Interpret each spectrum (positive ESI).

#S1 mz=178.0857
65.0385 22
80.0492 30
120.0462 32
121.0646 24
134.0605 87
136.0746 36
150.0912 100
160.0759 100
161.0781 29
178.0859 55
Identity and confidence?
Ion formula C10H12NO2+; adduct and structure open. Retention time: 613 s.
Assigned peaks: 178.0859 precursor; 160.0759 C10H10NO+ loss of H2O; 150.0912 C9H12NO+ loss of CO; 134.0605 C8H8NO+ loss of C2H4O; 121.0646 C8H9O+ loss of C2H3NO; 80.0492 C5H6N+ loss of C5H6O2; 65.0385 C5H5+

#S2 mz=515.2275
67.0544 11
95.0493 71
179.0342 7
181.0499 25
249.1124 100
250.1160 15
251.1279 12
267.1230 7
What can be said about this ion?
Ion formula C28H35O9+; adduct and structure open. Retention time: 679 s.
Assigned peaks: 267.1230 C14H19O5+; 251.1279 C14H19O4+; 249.1124 C14H17O4+; 181.0499 C9H9O4+; 179.0342 C9H7O4+; 95.0493 C6H7O+; 67.0544 C5H7+

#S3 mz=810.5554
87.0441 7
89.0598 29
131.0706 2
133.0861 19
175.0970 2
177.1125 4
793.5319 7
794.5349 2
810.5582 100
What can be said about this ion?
C41H80NO14+; most likely C41H76O14 as [M+NH4]+. No structure assigned. Likely class: Phenol ethers. Retention time: 672 s.
Candidates for C41H76O14 [M+NH4]+, with the chance of each: 44% CCCCCCCCCc1ccc(OCCOCCOCCOCCOCCOCCOCCOCCOCCOCCOCCOCCOCCO)cc1; 4% CCCCCC(C)(CC)c1ccc(OCCOCCOCCOCCOCCOCCOCCOCCOCCOCCOCCOCCOCCO)cc1; 4% CCCCCCC(C)(C)c1ccc(OCCOCCOCCOCCOCCOCCOCCOCCOCCOCCOCCOCCOCCO)cc1; 3% CCC(C)CCC(CC)c1ccc(OCCOCCOCCOCCOCCOCCOCCOCCOCCOCCOCCOCCOCCO)cc1; 45% none of these
Assigned peaks: 810.5582 precursor; 793.5319 C41H77O14+ loss of NH3; 177.1125 C8H17O4+; 175.0970 C8H15O4+; 133.0861 C6H13O3+; 131.0706 C6H11O3+; 89.0598 C4H9O2+; 87.0441 C4H7O2+

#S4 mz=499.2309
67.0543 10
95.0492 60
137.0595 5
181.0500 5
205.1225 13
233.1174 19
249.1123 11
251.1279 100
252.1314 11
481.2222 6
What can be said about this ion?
Ion formula C28H35O8+; adduct and structure open. Retention time: 598 s.
Assigned peaks: 481.2222 C28H33O7+ loss of H2O; 251.1279 C14H19O4+; 249.1123 C14H17O4+; 233.1174 C14H17O3+; 205.1225 C13H17O2+; 181.0500 C9H9O4+; 137.0595 C8H9O2+; 95.0492 C6H7O+; 67.0543 C5H7+

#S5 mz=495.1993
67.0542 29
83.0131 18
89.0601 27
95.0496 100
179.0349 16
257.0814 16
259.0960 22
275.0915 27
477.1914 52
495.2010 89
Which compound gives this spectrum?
Ion formula C28H31O8+; adduct and structure open. Retention time: 686 s.
Assigned peaks: 495.2010 precursor; 477.1914 C28H29O7+ loss of H2O; 275.0915 C15H15O5+; 259.0960 C15H15O4+; 257.0814 C15H13O4+; 179.0349 C9H7O4+; 95.0496 C6H7O+; 83.0131 C4H3O2+; 67.0542 C5H7+

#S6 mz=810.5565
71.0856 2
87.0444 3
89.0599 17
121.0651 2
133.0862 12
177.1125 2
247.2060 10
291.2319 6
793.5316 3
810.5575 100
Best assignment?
C41H80NO14+; most likely C41H76O14 as [M+NH4]+. No structure assigned. Likely class: Phenol ethers. Retention time: 711 s.
Candidates for C41H76O14 [M+NH4]+, with the chance of each: 46% CCCCCCCCCc1ccc(OCCOCCOCCOCCOCCOCCOCCOCCOCCOCCOCCOCCOCCO)cc1; 7% CCCCCCC(C)(C)c1ccc(OCCOCCOCCOCCOCCOCCOCCOCCOCCOCCOCCOCCOCCO)cc1; 5% CCC(C)CCC(CC)c1ccc(OCCOCCOCCOCCOCCOCCOCCOCCOCCOCCOCCOCCOCCO)cc1; 4% CCCCCC(C)(CC)c1ccc(OCCOCCOCCOCCOCCOCCOCCOCCOCCOCCOCCOCCOCCO)cc1; 38% none of these
Assigned peaks: 810.5575 precursor; 793.5316 C41H77O14+ loss of NH3; 291.2319 C19H31O2+; 247.2060 C17H27O+; 177.1125 C8H17O4+; 133.0862 C6H13O3+; 121.0651 C8H9O+; 89.0599 C4H9O2+; 87.0444 C4H7O2+; 71.0856 C5H11+

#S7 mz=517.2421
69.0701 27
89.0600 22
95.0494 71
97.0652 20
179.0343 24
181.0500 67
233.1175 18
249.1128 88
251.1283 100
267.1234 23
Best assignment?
Tentative composition C28H37O9+. Retention time: 675 s.
Assigned peaks: 267.1234 C14H19O5+; 251.1283 C14H19O4+; 249.1128 C14H17O4+; 233.1175 C14H17O3+; 181.0500 C9H9O4+; 179.0343 C9H7O4+; 97.0652 C6H9O+; 95.0494 C6H7O+; 89.0600 C4H9O2+; 69.0701 C5H9+

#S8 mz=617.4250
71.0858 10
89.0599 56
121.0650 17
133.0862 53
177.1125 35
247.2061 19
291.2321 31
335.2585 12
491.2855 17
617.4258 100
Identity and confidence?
[M+H]+ of C33H60O10: Nonoxynol-9, CCCCCCCCCc1ccc(OCCOCCOCCOCCOCCOCCOCCOCCOCCO)cc1, or an isomer much like it. Likely class: Phenol ethers. Retention time: 718 s.
Candidates for C33H60O10 [M+H]+, with the chance of each: 38% Nonoxynol-9, CCCCCCCCCc1ccc(OCCOCCOCCOCCOCCOCCOCCOCCOCCO)cc1; 13% CCC(C)CC(C)(CC)c1ccc(OCCOCCOCCOCCOCCOCCOCCOCCOCCO)cc1; 9% CCC(C)CCC(CC)c1ccc(OCCOCCOCCOCCOCCOCCOCCOCCOCCO)cc1; 6% CCCCCCC(C)(C)c1ccc(OCCOCCOCCOCCOCCOCCOCCOCCOCCO)cc1; 34% none of these
Assigned peaks: 617.4258 precursor; 491.2855 C24H43O10+; 335.2585 C21H35O3+; 291.2321 C19H31O2+; 247.2061 C17H27O+; 177.1125 C8H17O4+; 133.0862 C6H13O3+; 121.0650 C8H9O+; 89.0599 C4H9O2+; 71.0858 C5H11+

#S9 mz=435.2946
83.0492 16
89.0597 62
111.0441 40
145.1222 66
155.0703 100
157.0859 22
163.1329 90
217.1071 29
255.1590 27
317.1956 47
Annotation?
[M+H]+ of Bis[2-(2-butoxyethoxy)ethyl] hexandioate (C22H42O8); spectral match. O=C(CCCCC(=O)OCCOCCOCCCC)OCCOCCOCCCC. Retention time: 667 s.
Assigned peaks: 317.1956 C16H29O6+; 217.1071 C10H17O5+; 163.1329 C8H19O3+; 157.0859 C8H13O3+; 155.0703 C8H11O3+; 145.1222 C8H17O2+; 111.0441 C6H7O2+; 89.0597 C4H9O2+

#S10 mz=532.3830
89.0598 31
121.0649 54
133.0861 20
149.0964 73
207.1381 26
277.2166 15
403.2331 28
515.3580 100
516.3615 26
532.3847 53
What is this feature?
C28H54NO8+; most likely C28H50O8 as [M+NH4]+. No structure assigned. Likely class: Benzene and substituted derivatives. Retention time: 703 s.
Candidates for C28H50O8 [M+NH4]+, with the chance of each: 47% CC(C)(C)CC(C)(C)c1ccc(OCCOCCOCCOCCOCCOCCOCCO)cc1; 3% CCCCCCCCc1ccccc1OCCOCCOCCOCCOCCOCCOCCO; 50% none of these
Assigned peaks: 532.3847 precursor; 515.3580 C28H51O8+ loss of NH3; 403.2331 C20H35O8+; 277.2166 C18H29O2+; 207.1381 C13H19O2+; 149.0964 C10H13O+; 121.0649 C8H9O+

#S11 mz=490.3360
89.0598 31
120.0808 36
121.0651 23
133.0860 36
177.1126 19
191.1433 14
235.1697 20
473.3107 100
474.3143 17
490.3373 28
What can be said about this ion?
Ion formula C25H48NO8+; adduct and structure open. Retention time: 603 s.
Assigned peaks: 490.3373 precursor; 473.3107 C25H45O8+ loss of NH3; 235.1697 C15H23O2+; 191.1433 C13H19O+; 177.1126 C8H17O4+; 133.0860 C6H13O3+; 121.0651 C8H9O+; 89.0598 C4H9O2+

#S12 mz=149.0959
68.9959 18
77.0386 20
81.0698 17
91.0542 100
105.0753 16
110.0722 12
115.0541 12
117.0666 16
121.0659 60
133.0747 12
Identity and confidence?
Ion formula C10H13O+; adduct and structure open. Retention time: 601 s.
Candidates for C10H12O [M+H]+, with the chance of each: 10% Anethole, CC=Cc1ccc(OC)cc1; 3% 4'-Ethylacetophenone, CCc1ccc(C(C)=O)cc1; 87% none of these
Assigned peaks: 115.0541 C9H7+ loss of CH6O; 91.0542 C7H7+ loss of C3H6O; 81.0698 C6H9+ loss of C4H4O; 77.0386 C6H5+ loss of C4H8O

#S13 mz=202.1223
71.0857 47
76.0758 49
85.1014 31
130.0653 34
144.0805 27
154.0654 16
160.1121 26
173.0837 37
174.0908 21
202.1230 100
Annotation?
C13H16NO+; most likely C13H15NO as [M+H]+. No structure assigned. Retention time: 652 s.
Assigned peaks: 202.1230 precursor; 174.0908 C11H12NO+ loss of C2H4; 173.0837 C11H11NO+•; 160.1121 C11H14N+ loss of C2H2O; 154.0654 C11H8N+ loss of C2H8O; 144.0805 C10H10N+ loss of C3H6O; 130.0653 C9H8N+ loss of C4H8O; 76.0758 C3H10NO+; 71.0857 C5H11+

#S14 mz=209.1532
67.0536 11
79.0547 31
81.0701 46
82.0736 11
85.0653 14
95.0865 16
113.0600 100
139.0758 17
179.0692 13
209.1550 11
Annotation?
Ion formula C13H21O2+; adduct and structure open. Retention time: 626 s.
Assigned peaks: 209.1550 precursor; 139.0758 C8H11O2+ loss of C5H10; 113.0600 C6H9O2+ loss of C7H12; 95.0865 C7H11+; 85.0653 C5H9O+; 81.0701 C6H9+; 79.0547 C6H7+; 67.0536 C5H7+

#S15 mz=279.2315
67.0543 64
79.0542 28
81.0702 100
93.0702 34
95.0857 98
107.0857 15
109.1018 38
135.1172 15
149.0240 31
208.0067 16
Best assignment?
Ion formula C18H31O2+; adduct and structure open. Likely class: Fatty Acyls. Retention time: 652 s.
Assigned peaks: 135.1172 C10H15+; 109.1018 C8H13+; 107.0857 C8H11+; 95.0857 C7H11+; 93.0702 C7H9+; 81.0702 C6H9+; 79.0542 C6H7+; 67.0543 C5H7+

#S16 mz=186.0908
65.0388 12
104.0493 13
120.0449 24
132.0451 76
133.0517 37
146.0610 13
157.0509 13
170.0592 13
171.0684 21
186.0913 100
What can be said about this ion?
Ion formula C12H12NO+; adduct and structure open. Retention time: 604 s.
Assigned peaks: 186.0913 precursor; 171.0684 C11H9NO+•; 170.0592 C11H8NO+ loss of CH4; 146.0610 C9H8NO+ loss of C3H4; 133.0517 C8H7NO+•; 132.0451 C8H6NO+ loss of C4H6; 120.0449 C7H6NO+ loss of C5H6; 104.0493 C7H6N+ loss of C5H6O; 65.0388 C5H5+

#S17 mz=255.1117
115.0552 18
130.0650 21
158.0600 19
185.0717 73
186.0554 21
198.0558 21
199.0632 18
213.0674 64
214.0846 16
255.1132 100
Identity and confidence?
C15H15N2O2+; most likely C15H14N2O2 as [M+H]+. No structure assigned. Retention time: 574 s.
Candidates for C15H14N2O2 [M+H]+, with the chance of each: 13% CC(C)Nc1cc2nc3ccccc3oc-2cc1=O (in silico); 4% CC1CN1C1=CC(=O)c2c(cc3n2CC2CC32)C1=O; 3% CCCNc1cc2nc3ccccc3oc-2cc1=O (in silico); 80% none of these
Assigned peaks: 255.1132 precursor; 199.0632 C12H9NO2+•; 198.0558 C12H8NO2+ loss of C3H7N; 186.0554 C11H8NO2+ loss of C4H7N; 185.0717 C11H9N2O+ loss of C4H6O; 158.0600 C10H8NO+ loss of C5H7NO; 130.0650 C9H8N+; 115.0552 C9H7+

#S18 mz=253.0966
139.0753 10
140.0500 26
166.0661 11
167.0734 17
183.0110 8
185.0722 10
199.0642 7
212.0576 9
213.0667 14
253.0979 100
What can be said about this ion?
C15H13N2O2+; most likely C15H12N2O2 as [M+H]+. No structure assigned. Retention time: 576 s.
Assigned peaks: 253.0979 precursor; 213.0667 C12H9N2O2+ loss of C3H4; 212.0576 C12H8N2O2+•; 199.0642 C12H9NO2+•; 185.0722 C11H9N2O+ loss of C4H4O; 167.0734 C12H9N+•; 166.0661 C12H8N+ loss of C3H5NO2; 140.0500 C10H6N+

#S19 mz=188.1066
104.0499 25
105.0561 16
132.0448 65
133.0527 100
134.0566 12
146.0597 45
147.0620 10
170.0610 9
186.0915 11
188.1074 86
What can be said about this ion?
Ion formula C12H14NO+; adduct and structure open. Retention time: 598 s.
Assigned peaks: 188.1074 precursor; 146.0597 C9H8NO+ loss of C3H6; 133.0527 C8H7NO+•; 132.0448 C8H6NO+ loss of C4H8; 104.0499 C7H6N+ loss of C5H8O

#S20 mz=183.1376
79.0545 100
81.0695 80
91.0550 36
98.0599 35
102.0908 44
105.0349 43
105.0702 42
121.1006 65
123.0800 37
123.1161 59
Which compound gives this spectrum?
Ion formula C11H19O2+; adduct and structure open. Retention time: 648 s.
Candidates for C11H18O2 [M+H]+, with the chance of each: 13% 6-(3-hexenyl)tetrahydro-2H-pyran-2-one, CCC=CCCC1CCCC(=O)O1; 87% none of these
Assigned peaks: 123.1161 C9H15+ loss of C2H4O2; 123.0800 C8H11O+ loss of C3H8O; 121.1006 C9H13+ loss of C2H6O2; 105.0702 C8H9+ loss of C3H10O2; 91.0550 C7H7+ loss of C4H12O2; 81.0695 C6H9+; 79.0545 C6H7+

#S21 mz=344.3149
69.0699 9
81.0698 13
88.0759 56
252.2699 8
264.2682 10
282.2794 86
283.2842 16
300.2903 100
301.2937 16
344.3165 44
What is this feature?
C20H42NO3+; most likely C20H41NO3 as [M+H]+. No structure assigned. Retention time: 571 s.
Candidates for C20H41NO3 [M+H]+, with the chance of each: 10% 4-(hydroxymethyl)-2-methyl-6-tetradecyl-1,3-oxazinan-5-ol, CCCCCCCCCCCCCCC1OC(C)NC(CO)C1O; 90% none of these
Assigned peaks: 344.3165 precursor; 300.2903 C18H38NO2+ loss of C2H4O; 282.2794 C18H36NO+ loss of C2H6O2; 264.2682 C18H34N+ loss of C2H8O3; 252.2699 C17H34N+ loss of C3H8O3; 88.0759 C4H10NO+; 81.0698 C6H9+; 69.0699 C5H9+

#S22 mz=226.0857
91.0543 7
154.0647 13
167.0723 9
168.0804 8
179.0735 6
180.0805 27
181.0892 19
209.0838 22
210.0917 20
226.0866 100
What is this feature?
C14H12NO2+; most likely C14H11NO2 as [M+H]+. No structure assigned. Retention time: 654 s.
Assigned peaks: 226.0866 precursor; 209.0838 C14H11NO+•; 181.0892 C13H11N+•; 180.0805 C13H10N+ loss of CH2O2; 179.0735 C13H9N+•; 168.0804 C12H10N+ loss of C2H2O2; 167.0723 C12H9N+•; 154.0647 C11H8N+ loss of C3H4O2; 91.0543 C7H7+

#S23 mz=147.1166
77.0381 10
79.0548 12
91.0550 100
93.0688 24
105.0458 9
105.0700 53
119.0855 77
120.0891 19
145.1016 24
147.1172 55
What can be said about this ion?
Ion formula C11H15+; adduct and structure open. Retention time: 649 s.
Assigned peaks: 147.1172 precursor; 119.0855 C9H11+ loss of C2H4; 105.0700 C8H9+ loss of C3H6; 91.0550 C7H7+ loss of C4H8; 79.0548 C6H7+ loss of C5H8; 77.0381 C6H5+ loss of C5H10

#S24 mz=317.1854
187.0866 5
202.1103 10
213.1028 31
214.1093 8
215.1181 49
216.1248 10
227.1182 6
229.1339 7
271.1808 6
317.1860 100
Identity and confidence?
C18H25N2O3+; most likely C18H24N2O3 as [M+H]+. No structure assigned. Retention time: 634 s.
Assigned peaks: 317.1860 precursor; 271.1808 C17H23N2O+ loss of CH2O2; 229.1339 C14H17N2O+ loss of C4H8O2; 227.1182 C14H15N2O+ loss of C4H10O2; 216.1248 C13H16N2O+•; 215.1181 C13H15N2O+; 214.1093 C13H14N2O+•; 213.1028 C13H13N2O+; 202.1103 C12H14N2O+•; 187.0866 C11H11N2O+

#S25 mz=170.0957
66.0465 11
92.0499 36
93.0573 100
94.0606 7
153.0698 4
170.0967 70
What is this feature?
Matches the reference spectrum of Diphenylamine. Formula C12H11N, ion [M+H]+, structure c1ccc(Nc2ccccc2)cc1. Class: Benzenoids > Benzene and substituted derivatives. Retention time: 602 s.
Assigned peaks: 170.0967 precursor; 153.0698 C12H9+ loss of NH3; 93.0573 C6H7N+•; 92.0499 C6H6N+ loss of C6H6

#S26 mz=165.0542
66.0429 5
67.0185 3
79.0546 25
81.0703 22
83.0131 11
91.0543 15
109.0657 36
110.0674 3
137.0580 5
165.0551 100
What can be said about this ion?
Ion formula C9H9O3+; adduct and structure open. Retention time: 630 s.
Assigned peaks: 165.0551 precursor; 109.0657 C7H9O+ loss of C2O2; 91.0543 C7H7+ loss of C2H2O3; 83.0131 C4H3O2+ loss of C5H6O; 81.0703 C6H9+ loss of C3O3; 79.0546 C6H7+ loss of C3H2O3; 67.0185 C4H3O+ loss of C5H6O2

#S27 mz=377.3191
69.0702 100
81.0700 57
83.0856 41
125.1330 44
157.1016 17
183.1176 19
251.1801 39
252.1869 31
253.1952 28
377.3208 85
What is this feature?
Ion formula C28H41+; adduct and structure open. Likely class: Steroids and steroid derivatives. Retention time: 650 s.
Assigned peaks: 377.3208 precursor; 253.1952 C19H25+; 252.1869 C19H24+•; 251.1801 C19H23+; 183.1176 C14H15+; 157.1016 C12H13+; 125.1330 C9H17+; 83.0856 C6H11+; 81.0700 C6H9+; 69.0702 C5H9+

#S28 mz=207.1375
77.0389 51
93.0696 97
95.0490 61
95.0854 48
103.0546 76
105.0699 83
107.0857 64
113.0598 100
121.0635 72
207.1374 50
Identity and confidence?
Ion formula C13H19O2+; adduct and structure open. Retention time: 602 s.
Assigned peaks: 207.1374 precursor; 113.0598 C6H9O2+ loss of C7H10; 107.0857 C8H11+; 105.0699 C8H9+; 103.0546 C8H7+; 95.0854 C7H11+; 95.0490 C6H7O+; 93.0696 C7H9+; 77.0389 C6H5+

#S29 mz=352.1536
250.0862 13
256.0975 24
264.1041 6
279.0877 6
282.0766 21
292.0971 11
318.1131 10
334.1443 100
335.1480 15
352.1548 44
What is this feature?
Ion formula C21H22NO4+; adduct and structure open. Retention time: 682 s.
Assigned peaks: 352.1548 precursor; 334.1443 C21H20NO3+ loss of H2O; 318.1131 C20H16NO3+ loss of CH6O; 292.0971 C18H14NO3+ loss of C3H8O; 282.0766 C16H12NO4+ loss of C5H10; 256.0975 C15H14NO3+ loss of C6H8O; 250.0862 C16H12NO2+

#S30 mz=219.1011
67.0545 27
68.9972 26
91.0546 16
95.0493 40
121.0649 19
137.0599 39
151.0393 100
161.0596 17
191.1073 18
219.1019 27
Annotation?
Ion formula C13H15O3+; adduct and structure open. Retention time: 572 s.
Assigned peaks: 219.1019 precursor; 191.1073 C12H15O2+ loss of CO; 161.0596 C10H9O2+ loss of C3H6O; 151.0393 C8H7O3+ loss of C5H8; 137.0599 C8H9O2+ loss of C5H6O; 121.0649 C8H9O+ loss of C5H6O2; 95.0493 C6H7O+; 91.0546 C7H7+; 68.9972 C3HO2+; 67.0545 C5H7+

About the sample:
Source: Penicillium chrysogenum
Instrument: impact II
Preparation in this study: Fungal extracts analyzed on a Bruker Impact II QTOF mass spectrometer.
Material: fungal extract
Title: Set of Amazonian fungal strains part 3
MassIVE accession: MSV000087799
